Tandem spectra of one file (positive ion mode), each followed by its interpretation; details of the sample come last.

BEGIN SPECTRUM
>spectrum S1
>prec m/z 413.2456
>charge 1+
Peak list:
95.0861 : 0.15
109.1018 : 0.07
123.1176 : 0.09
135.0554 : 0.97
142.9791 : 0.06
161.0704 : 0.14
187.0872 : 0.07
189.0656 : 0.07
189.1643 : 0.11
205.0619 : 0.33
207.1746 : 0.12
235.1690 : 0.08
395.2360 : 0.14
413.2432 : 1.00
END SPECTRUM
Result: Not annotated. tR 73.8 min.

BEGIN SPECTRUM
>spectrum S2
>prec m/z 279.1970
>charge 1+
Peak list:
87.0812 : 0.24 = C5H11O+
91.0547 : 0.13 = C7H7+
109.1014 : 0.04 = C8H13+
131.0858 : 0.17 = C10H11+
133.1013 : 1.00 = C10H13+
149.0961 : 0.06 = C10H13O+
159.1164 : 0.05 = C12H15+
163.1116 : 0.09 = C11H15O+
173.1331 : 0.05 = C13H17+
191.1796 : 0.05 = C14H23+ loss of C3H4O3
201.1637 : 0.82 = C15H21+ loss of C2H6O3
219.1741 : 0.65 = C15H23O+ loss of C2H4O2
261.1851 : 0.09 = C17H25O2+ loss of H2O
279.1953 : 0.31 = C17H27O3+ (precursor)
END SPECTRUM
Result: Composition C17H27O3+; not identified further. (p = 1.00). tR 73.8 min.

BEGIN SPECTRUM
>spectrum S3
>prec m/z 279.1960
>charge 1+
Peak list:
87.0811 : 0.23 = C5H11O+
91.0549 : 0.12 = C7H7+
95.0861 : 0.05 = C7H11+
109.1017 : 0.04 = C8H13+
131.0858 : 0.20 = C10H11+
133.1013 : 1.00 = C10H13+
145.1011 : 0.04 = C11H13+
149.0959 : 0.08 = C10H13O+
159.1169 : 0.05 = C12H15+
163.1117 : 0.06 = C11H15O+
201.1638 : 0.88 = C15H21+ loss of C2H6O3
219.1744 : 0.74 = C15H23O+ loss of C2H4O2
261.1844 : 0.05 = C17H25O2+ loss of H2O
279.1954 : 0.39 = C17H27O3+ (precursor)
END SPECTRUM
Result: Composition C17H27O3+; not identified further. (p = 1.00). tR 74.0 min.

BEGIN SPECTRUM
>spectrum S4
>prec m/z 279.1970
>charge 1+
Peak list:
87.0811 : 0.24 = C5H11O+
91.0548 : 0.16 = C7H7+
107.0859 : 0.06 = C8H11+
121.1015 : 0.06 = C9H13+
131.0857 : 0.19 = C10H11+
133.1012 : 1.00 = C10H13+
145.1013 : 0.06 = C11H13+
149.0963 : 0.07 = C10H13O+
163.1117 : 0.08 = C11H15O+
173.1328 : 0.04 = C13H17+
201.1637 : 0.96 = C15H21+ loss of C2H6O3
219.1744 : 0.75 = C15H23O+ loss of C2H4O2
261.1849 : 0.06 = C17H25O2+ loss of H2O
279.1950 : 0.44 = C17H27O3+ (precursor)
END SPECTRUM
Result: Composition C17H27O3+; not identified further. (p = 1.00). tR 73.8 min.

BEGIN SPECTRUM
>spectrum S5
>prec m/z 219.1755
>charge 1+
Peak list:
102.0955 : 0.07
105.0703 : 0.17 = C8H9+
121.1016 : 0.15 = C9H13+ loss of C6H10O
133.1008 : 0.12 = C10H13+ loss of C5H10O
158.0942 : 0.06
163.1116 : 0.17 = C11H15O+ loss of C4H8
201.1646 : 0.09 = C15H21+ loss of H2O
219.1743 : 1.00 = C15H23O+ (precursor)
END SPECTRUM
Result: Composition C15H23O+; not identified further. (p = 0.98). tR 73.9 min.
Ranked candidates for C15H22O [M+H]+: Suberosenone, C=C1C(=O)CC2C3CCC(C)C12CC3(C)C 13%; C=C(C)C1CC(=O)C2(C)CC=C(C)CC2C1 6%; other 81%

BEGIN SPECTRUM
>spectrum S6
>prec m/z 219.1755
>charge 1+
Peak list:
60.0195 : 0.04
105.0707 : 0.12 = C8H9+
109.1016 : 0.07 = C8H13+
119.1193 : 0.05
133.1018 : 0.12 = C10H13+ loss of C5H10O
149.0967 : 0.15 = C10H13O+ loss of C5H10
163.1124 : 0.14 = C11H15O+ loss of C4H8
201.1640 : 0.14 = C15H21+ loss of H2O
219.1743 : 1.00 = C15H23O+ (precursor)
END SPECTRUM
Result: Composition C15H23O+; not identified further. (p = 0.99). tR 73.8 min.

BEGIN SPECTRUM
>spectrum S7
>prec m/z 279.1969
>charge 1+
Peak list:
87.0811 : 0.21 = C5H11O+
91.0547 : 0.16 = C7H7+
114.9410 : 0.05
120.9132 : 0.07
126.9092 : 0.06
131.0854 : 0.24 = C10H11+
133.1012 : 1.00 = C10H13+
163.1116 : 0.10 = C11H15O+
201.1638 : 0.82 = C15H21+ loss of C2H6O3
219.1743 : 0.66 = C15H23O+ loss of C2H4O2
261.1844 : 0.09 = C17H25O2+ loss of H2O
279.1949 : 0.35 = C17H27O3+ (precursor)
END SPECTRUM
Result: Composition C17H27O3+; not identified further. (p = 1.00). tR 73.8 min.

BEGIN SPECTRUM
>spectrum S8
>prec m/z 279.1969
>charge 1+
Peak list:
87.0812 : 0.22 = C5H11O+
91.0548 : 0.17 = C7H7+
107.0859 : 0.06 = C8H11+
109.1014 : 0.06 = C8H13+
131.0858 : 0.19 = C10H11+
133.1013 : 1.00 = C10H13+
149.0958 : 0.07 = C10H13O+
159.1166 : 0.05 = C12H15+
163.1119 : 0.06 = C11H15O+
173.1329 : 0.04 = C13H17+
201.1637 : 0.86 = C15H21+ loss of C2H6O3
219.1743 : 0.69 = C15H23O+ loss of C2H4O2
261.1847 : 0.06 = C17H25O2+ loss of H2O
279.1955 : 0.41 = C17H27O3+ (precursor)
END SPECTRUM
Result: Composition C17H27O3+; not identified further. (p = 1.00). tR 73.9 min.

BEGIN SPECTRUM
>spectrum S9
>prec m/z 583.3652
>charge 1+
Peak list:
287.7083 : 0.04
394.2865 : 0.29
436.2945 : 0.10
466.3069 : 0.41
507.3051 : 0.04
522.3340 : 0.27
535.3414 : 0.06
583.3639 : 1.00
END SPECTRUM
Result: Unassigned. tR 74.0 min.

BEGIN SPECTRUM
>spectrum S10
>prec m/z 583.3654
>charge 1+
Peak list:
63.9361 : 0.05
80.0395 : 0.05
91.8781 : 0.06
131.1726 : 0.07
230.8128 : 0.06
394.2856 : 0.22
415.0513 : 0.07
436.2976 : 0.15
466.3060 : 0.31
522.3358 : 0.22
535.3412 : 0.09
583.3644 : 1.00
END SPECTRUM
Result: Unassigned. tR 74.0 min.

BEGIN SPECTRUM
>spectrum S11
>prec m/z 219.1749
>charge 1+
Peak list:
105.0704 : 0.09 = C8H9+
107.0865 : 0.06 = C8H11+
130.1127 : 0.05
133.1010 : 0.07 = C10H13+ loss of C5H10O
147.1151 : 0.06
149.0959 : 0.12 = C10H13O+ loss of C5H10
163.1115 : 0.13 = C11H15O+ loss of C4H8
175.1483 : 0.06 = C13H19+ loss of C2H4O
201.1636 : 0.12 = C15H21+ loss of H2O
209.2629 : 0.06
219.1741 : 1.00 = C15H23O+ (precursor)
END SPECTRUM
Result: Composition C15H23O+; not identified further. (p = 1.00). tR 73.9 min.
Ranked candidates for C15H22O [M+H]+: 2,2,7,7-tetramethyltricyclo[6.2.1.01,6]undec-5-en-9-one, CC1(C)C2=CCCC(C)(C)C23CC(=O)C1C3 15%; Nootkatone, C=C(C)C1CCC2=CC(=O)CC(C)C2(C)C1 4%; other 81%

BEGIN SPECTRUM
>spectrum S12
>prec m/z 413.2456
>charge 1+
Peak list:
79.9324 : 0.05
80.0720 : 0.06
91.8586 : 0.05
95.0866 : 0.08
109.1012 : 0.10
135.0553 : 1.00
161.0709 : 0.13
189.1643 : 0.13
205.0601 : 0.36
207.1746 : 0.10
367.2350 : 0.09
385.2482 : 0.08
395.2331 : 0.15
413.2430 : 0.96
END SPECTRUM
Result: Unknown. tR 73.8 min.

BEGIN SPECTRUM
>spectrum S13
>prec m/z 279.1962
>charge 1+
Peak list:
87.0811 : 0.23 = C5H11O+
91.0548 : 0.11 = C7H7+
107.0858 : 0.05 = C8H11+
109.1014 : 0.05 = C8H13+
131.0858 : 0.18 = C10H11+
133.1012 : 1.00 = C10H13+
145.1013 : 0.04
149.0957 : 0.07 = C10H13O+
163.1113 : 0.10 = C11H15O+
191.1786 : 0.04
201.1637 : 0.85 = C15H21+ loss of C2H6O3
219.1743 : 0.69 = C15H23O+ loss of C2H4O2
261.1854 : 0.05 = C17H25O2+ loss of H2O
279.1956 : 0.33 = C17H27O3+ (precursor)
END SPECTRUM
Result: Composition C17H27O3+; not identified further. (p = 1.00). tR 74.0 min.

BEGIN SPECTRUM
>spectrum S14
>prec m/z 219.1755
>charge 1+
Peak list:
105.0707 : 0.16 = C8H9+
107.0864 : 0.08 = C8H11+
109.1014 : 0.06 = C8H13+
121.1017 : 0.07 = C9H13+ loss of C6H10O
133.1014 : 0.08 = C10H13+ loss of C5H10O
149.0962 : 0.17 = C10H13O+ loss of C5H10
160.0871 : 0.05
163.1120 : 0.20 = C11H15O+ loss of C4H8
177.1283 : 0.06 = C12H17O+ loss of C3H6
177.9164 : 0.06
192.0872 : 0.06
216.9276 : 0.06
219.1742 : 1.00 = C15H23O+ (precursor)
END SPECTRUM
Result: C15H23O+; most likely C15H22O as [M+H]+. No structure assigned. Class: Prenol lipids. (p = 0.91). tR 73.9 min.
Ranked candidates for C15H22O [M+H]+: Nootkatone, C=C(C)C1CCC2=CC(=O)CC(C)C2(C)C1 48%; other 52%

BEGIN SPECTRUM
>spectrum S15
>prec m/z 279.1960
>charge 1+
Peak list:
87.0810 : 0.23 = C5H11O+
91.0550 : 0.14 = C7H7+
95.0864 : 0.06 = C7H11+
105.0702 : 0.04 = C8H9+
109.1015 : 0.05 = C8H13+
131.0859 : 0.21 = C10H11+
133.1012 : 1.00 = C10H13+
145.1015 : 0.07 = C11H13+
149.0964 : 0.06 = C10H13O+
163.1116 : 0.09 = C11H15O+
201.1637 : 0.86 = C15H21+ loss of C2H6O3
219.1742 : 0.63 = C15H23O+ loss of C2H4O2
261.1868 : 0.05
279.1961 : 0.36 = C17H27O3+ (precursor)
END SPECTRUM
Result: Composition C17H27O3+; not identified further. (p = 1.00). tR 74.0 min.

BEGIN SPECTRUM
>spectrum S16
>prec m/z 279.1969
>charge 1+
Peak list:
87.0810 : 0.22 = C5H11O+
91.0548 : 0.15 = C7H7+
95.0859 : 0.05 = C7H11+
109.1011 : 0.06 = C8H13+
131.0856 : 0.13 = C10H11+
133.1012 : 1.00 = C10H13+
149.0958 : 0.12 = C10H13O+
159.1176 : 0.06 = C12H15+
163.1119 : 0.07 = C11H15O+
173.1328 : 0.06 = C13H17+
201.1637 : 0.77 = C15H21+ loss of C2H6O3
219.1742 : 0.66 = C15H23O+ loss of C2H4O2
261.1849 : 0.09 = C17H25O2+ loss of H2O
279.1957 : 0.36 = C17H27O3+ (precursor)
END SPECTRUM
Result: Composition C17H27O3+; not identified further. (p = 1.00). tR 73.8 min.

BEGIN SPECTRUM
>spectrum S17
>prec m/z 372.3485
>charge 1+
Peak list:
70.0660 : 0.07 = C4H8N+
72.0848 : 0.03
88.0763 : 1.00 = C4H10NO+
106.0865 : 0.24 = C4H12NO2+
266.2820 : 0.04
311.2953 : 0.30 = C20H39O2+ loss of C2H7NO
372.3481 : 0.06 = C22H46NO3+ (precursor)
END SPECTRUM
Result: C22H46NO3+; most likely C22H45NO3 as [M+H]+. No structure assigned. Class: Fatty Acyls. (p = 0.99). tR 73.9 min.
Ranked candidates for C22H45NO3 [M+H]+: N,N-bis(2-hydroxyethyl)octadecanamide, CCCCCCCCCCCCCCCCCC(=O)N(CCO)CCO 28%; 2-(2-hydroxyethylamino)ethyl octadecanoate, CCCCCCCCCCCCCCCCCC(=O)OCCNCCO 24%; other 48%

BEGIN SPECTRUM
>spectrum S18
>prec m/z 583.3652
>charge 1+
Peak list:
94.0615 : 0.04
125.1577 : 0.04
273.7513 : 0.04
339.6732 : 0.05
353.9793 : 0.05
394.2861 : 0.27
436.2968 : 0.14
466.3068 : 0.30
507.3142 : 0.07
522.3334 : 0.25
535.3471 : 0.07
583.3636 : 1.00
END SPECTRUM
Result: No confident match or formula. tR 74.0 min.

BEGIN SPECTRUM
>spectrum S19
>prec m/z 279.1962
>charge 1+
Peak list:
87.0810 : 0.19 = C5H11O+
91.0547 : 0.18 = C7H7+
107.0859 : 0.04 = C8H11+
109.1015 : 0.07 = C8H13+
131.0856 : 0.20 = C10H11+
133.1012 : 1.00 = C10H13+
145.1008 : 0.07 = C11H13+
149.0963 : 0.08 = C10H13O+
163.1118 : 0.10 = C11H15O+
173.1325 : 0.04 = C13H17+
201.1637 : 0.79 = C15H21+ loss of C2H6O3
219.1742 : 0.74 = C15H23O+ loss of C2H4O2
261.1843 : 0.06 = C17H25O2+ loss of H2O
279.1953 : 0.35 = C17H27O3+ (precursor)
END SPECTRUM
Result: Composition C17H27O3+; not identified further. (p = 1.00). tR 73.9 min.

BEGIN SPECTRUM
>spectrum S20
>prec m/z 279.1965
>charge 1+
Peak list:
87.0810 : 0.22 = C5H11O+
91.0549 : 0.13 = C7H7+
107.0860 : 0.05 = C8H11+
109.1014 : 0.05 = C8H13+
131.0857 : 0.21 = C10H11+
133.1013 : 1.00 = C10H13+
145.1008 : 0.05 = C11H13+
149.0961 : 0.08 = C10H13O+
163.1114 : 0.09 = C11H15O+
173.1325 : 0.05 = C13H17+
201.1638 : 0.86 = C15H21+ loss of C2H6O3
219.1744 : 0.72 = C15H23O+ loss of C2H4O2
261.1844 : 0.06 = C17H25O2+ loss of H2O
279.1954 : 0.39 = C17H27O3+ (precursor)
END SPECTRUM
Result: Composition C17H27O3+; not identified further. (p = 1.00). tR 73.9 min.

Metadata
Sample origin: Streptomyces coelicolor
Mass spectrometer: Diones UltiMate 3000
Preparation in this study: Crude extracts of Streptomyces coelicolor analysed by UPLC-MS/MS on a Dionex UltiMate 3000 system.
Title: Streptomyces data August 2019
